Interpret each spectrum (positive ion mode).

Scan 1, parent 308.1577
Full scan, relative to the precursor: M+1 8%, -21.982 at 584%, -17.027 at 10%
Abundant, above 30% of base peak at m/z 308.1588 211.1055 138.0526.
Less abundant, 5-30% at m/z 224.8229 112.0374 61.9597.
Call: Likely formula C13H23N3O4 ([M+Na]+, ion C13H23N3NaO4+). Retention 399 s. CE 50.
Ranked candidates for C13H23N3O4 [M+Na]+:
Val-Ala-Pro, CC(NC(=O)C(N)C(C)C)C(=O)N1CCCC1C(=O)O 45%
Ala-Val-Pro, CC(N)C(=O)NC(C(=O)N1CCCC1C(=O)O)C(C)C 9%
not listed 46%

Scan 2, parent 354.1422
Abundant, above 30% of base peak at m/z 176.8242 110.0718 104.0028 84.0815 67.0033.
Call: Likely formula C14H25N3O5 ([M+K]+, ion C14H25KN3O5+). Likely class: Carboxylic acids and derivatives. Another ion of the same compound would help confirm this. Retention 401 s. CE 50.

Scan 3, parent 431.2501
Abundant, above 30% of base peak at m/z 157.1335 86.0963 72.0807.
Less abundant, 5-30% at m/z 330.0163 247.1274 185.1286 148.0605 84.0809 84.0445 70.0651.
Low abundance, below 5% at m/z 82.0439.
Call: Likely formula C19H34N4O7 ([M+H]+, ion C19H35N4O7+). Likely class: Polypeptides. Retention 407 s. CE 50.

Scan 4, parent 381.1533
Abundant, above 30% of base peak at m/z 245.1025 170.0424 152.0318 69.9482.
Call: Likely formula C15H26N4O5 ([M+K]+, ion C15H26KN4O5+). Likely class: Polypeptides. Another ion of the same compound would help confirm this. Retention 414 s. CE 50.

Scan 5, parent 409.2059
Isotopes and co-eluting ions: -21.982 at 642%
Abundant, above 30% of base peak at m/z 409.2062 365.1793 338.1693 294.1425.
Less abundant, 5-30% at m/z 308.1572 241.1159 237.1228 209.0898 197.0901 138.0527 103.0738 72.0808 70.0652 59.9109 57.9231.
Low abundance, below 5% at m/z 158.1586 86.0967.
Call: Fragments: 365.1793 C15H26N4NaO5+, 294.1425 C12H21N3NaO4+, 197.0901 C7H14N2NaO3+, 70.0652 C4H8N+. Likely formula C17H30N4O6 ([M+Na]+, ion C17H30N4NaO6+). Retention 417 s. CE 50.
Ranked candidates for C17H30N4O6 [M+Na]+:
CC(NC(=O)C1CCCN1C(=O)C(NC(=O)C(N)C(C)O)C(C)C)C(=O)O (in silico) 19%
CC(C)C(NC(=O)C(N)C(C)O)C(=O)N1CCCC1C(=O)N(C)CC(=O)O 8%
not listed 73%

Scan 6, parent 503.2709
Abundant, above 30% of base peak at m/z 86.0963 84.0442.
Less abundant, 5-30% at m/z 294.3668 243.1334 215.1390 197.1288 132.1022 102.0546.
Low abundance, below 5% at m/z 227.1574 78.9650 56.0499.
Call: Likely formula C22H38N4O9 ([M+H]+, ion C22H39N4O9+). Likely class: Polypeptides. Retention 419 s. CE 50.

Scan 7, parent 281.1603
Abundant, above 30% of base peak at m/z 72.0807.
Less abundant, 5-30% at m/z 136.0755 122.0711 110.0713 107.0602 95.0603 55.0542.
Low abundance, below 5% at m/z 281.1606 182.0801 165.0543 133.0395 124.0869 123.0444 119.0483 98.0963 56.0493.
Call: Composition C13H21N4O3+; not identified further. Another ion of the same compound would help confirm this. Retention 421 s. CE 50.

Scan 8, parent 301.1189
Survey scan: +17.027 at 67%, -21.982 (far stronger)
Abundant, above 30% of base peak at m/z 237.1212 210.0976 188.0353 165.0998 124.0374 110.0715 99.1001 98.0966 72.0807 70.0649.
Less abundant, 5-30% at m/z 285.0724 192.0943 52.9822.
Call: Likely formula C11H22N2O4S ([M+Na]+, ion C11H22N2NaO4S+). Likely class: Carboxylic acids and derivatives. Another ion of the same compound would help confirm this. Retention 424 s. CE 50.

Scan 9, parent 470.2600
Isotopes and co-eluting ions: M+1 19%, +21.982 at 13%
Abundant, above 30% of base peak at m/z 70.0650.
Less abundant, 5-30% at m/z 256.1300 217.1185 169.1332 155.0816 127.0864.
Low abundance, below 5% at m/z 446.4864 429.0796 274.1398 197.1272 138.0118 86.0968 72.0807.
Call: Peaks explained: 169.1332 C9H17N2O+, 70.0650 C4H8N+. Composition C21H36N5O7+; not identified further. Retention 428 s. CE 50.

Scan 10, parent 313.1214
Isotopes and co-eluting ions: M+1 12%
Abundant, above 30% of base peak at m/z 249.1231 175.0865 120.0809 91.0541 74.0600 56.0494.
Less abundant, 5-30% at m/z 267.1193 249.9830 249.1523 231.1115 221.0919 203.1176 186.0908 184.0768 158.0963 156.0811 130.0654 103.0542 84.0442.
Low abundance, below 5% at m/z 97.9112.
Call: Likely formula C14H20N2O4S ([M+H]+, ion C14H21N2O4S+). Likely class: Carboxylic acids and derivatives. Retention 431 s. CE 50.
Ranked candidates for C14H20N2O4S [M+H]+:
CS(=O)CCC(N)C(=O)NC(Cc1ccccc1)C(=O)O (in silico) 19%
not listed 81%

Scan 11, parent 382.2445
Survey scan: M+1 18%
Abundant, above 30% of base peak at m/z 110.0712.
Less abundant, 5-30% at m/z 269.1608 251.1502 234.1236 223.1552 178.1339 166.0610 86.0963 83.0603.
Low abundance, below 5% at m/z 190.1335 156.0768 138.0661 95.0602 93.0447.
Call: Main product ions: 269.1608 C12H21N4O3+, 251.1502 C12H19N4O2+, 110.0712 C5H8N3+. Composition C18H32N5O4+; not identified further. Likely class: Polypeptides. Retention 437 s. CE 50.

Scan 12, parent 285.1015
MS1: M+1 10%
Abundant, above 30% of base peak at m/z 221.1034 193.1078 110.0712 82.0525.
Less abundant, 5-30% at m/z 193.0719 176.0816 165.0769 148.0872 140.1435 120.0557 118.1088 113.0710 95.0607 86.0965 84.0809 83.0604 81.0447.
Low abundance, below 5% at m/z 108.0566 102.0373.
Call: Likely formula C11H16N4O3S ([M+H]+, ion C11H17N4O3S+). Retention 440 s. CE 50.
Ranked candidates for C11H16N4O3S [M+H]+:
C[S+]([O-])CCC1NC(=O)C(Cc2cnc[nH]2)NC1=O (in silico) 14%
not listed 86%

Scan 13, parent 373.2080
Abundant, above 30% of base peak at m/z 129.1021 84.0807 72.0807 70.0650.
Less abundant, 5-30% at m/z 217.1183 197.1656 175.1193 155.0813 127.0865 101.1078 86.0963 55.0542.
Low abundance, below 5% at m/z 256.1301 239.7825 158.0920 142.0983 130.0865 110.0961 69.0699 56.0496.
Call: Likely formula C16H28N4O6 ([M+H]+, ion C16H29N4O6+). Retention 444 s. CE 50.

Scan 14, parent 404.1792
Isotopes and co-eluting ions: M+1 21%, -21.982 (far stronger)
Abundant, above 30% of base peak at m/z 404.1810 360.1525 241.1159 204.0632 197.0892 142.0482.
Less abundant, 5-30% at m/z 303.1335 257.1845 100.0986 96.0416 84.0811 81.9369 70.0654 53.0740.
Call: Likely formula C18H27N3O6 ([M+Na]+, ion C18H27N3NaO6+). Retention 445 s. CE 50.
Ranked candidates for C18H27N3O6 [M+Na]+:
Thr-Val-Tyr, CC(C)C(NC(=O)C(N)C(C)O)C(=O)NC(Cc1ccc(O)cc1)C(=O)O 43%
not listed 57%

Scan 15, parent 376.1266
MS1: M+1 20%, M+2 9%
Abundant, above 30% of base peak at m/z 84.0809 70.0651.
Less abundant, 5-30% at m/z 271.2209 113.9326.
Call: Likely formula C16H23N3O5 ([M+K]+, ion C16H23KN3O5+). Another ion of the same compound would help confirm this. Retention 448 s. CE 50.

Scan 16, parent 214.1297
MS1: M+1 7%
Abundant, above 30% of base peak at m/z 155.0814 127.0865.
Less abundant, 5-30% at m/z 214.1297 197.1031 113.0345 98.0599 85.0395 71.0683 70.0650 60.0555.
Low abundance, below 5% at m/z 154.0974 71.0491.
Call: Main product ions: 155.0814 C7H11N2O2+, 127.0865 C6H11N2O+, 98.0599 C5H8NO+, 85.0395 C3H5N2O+. Composition C8H16N5O2+; not identified further. Retention 463 s. CE 50.

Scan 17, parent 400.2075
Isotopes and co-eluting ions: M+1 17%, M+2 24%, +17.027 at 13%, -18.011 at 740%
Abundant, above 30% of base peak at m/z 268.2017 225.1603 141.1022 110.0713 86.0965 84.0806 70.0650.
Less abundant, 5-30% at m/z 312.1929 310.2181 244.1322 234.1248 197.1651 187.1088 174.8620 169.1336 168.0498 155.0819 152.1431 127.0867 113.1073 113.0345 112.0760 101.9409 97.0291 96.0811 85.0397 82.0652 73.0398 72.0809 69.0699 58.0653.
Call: Composition C18H30N3O7+; not identified further. Another ion of the same compound would help confirm this. Retention 465 s. CE 50.

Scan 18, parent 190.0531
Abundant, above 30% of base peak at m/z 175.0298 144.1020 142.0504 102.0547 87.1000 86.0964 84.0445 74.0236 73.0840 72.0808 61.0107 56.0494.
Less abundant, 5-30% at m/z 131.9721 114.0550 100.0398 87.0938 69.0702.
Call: Composition C7H12NO3S+; not identified further. Retention 465 s. CE 50.

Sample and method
MS platform: Thermo Orbitrap Exploris 240
Sample: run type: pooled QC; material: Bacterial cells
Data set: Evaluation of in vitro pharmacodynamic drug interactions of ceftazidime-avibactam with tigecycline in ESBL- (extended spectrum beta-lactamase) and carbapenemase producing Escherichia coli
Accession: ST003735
